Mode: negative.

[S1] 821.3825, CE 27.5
[71.0137]=90 [C3H3O2-] | [89.0243]=84 [C3H5O3-] | [101.0243]=98 [C4H5O3-] | [315.0880]=508 [C17H15O6-] | [330.1110]=197 [C18H18O6-•] | [335.2230]=111 [C20H31O4-] | [361.1297]=357 [C19H21O7-] | [497.2762]=213 [C26H41O9-] | [659.3279]=79 [C32H51O14- (C6H10O5 lost)] | [821.3824]=999 [precursor]
Interpretation: Likely formula C38H62O19 ([M-H]-, ion C38H61O19-). Likely class: Prenol lipids. Confidence 0.93.

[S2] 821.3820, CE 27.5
[59.0139]=44 [C2H3O2-] | [71.0138]=67 [C3H3O2-] | [89.0241]=40 [C3H5O3-] | [101.0244]=55 [C4H5O3-] | [113.0243]=30 | [317.2123]=28 | [335.2232]=74 [C20H31O4-] | [497.2763]=164 [C26H41O9-] | [659.3297]=999 [C32H51O14- (C6H10O5 lost)] | [821.3793]=30 [precursor]
Interpretation: Ion formula C38H61O19-; adduct and structure open. Likely class: Prenol lipids. Confidence 0.98.

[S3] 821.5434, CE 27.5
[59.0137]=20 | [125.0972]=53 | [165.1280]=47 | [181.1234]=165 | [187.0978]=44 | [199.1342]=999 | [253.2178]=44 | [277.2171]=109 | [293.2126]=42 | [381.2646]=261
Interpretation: Not annotated.

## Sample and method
Source given for the study: Coptis chinensis
Mass spectrometer: Q Exactive
Data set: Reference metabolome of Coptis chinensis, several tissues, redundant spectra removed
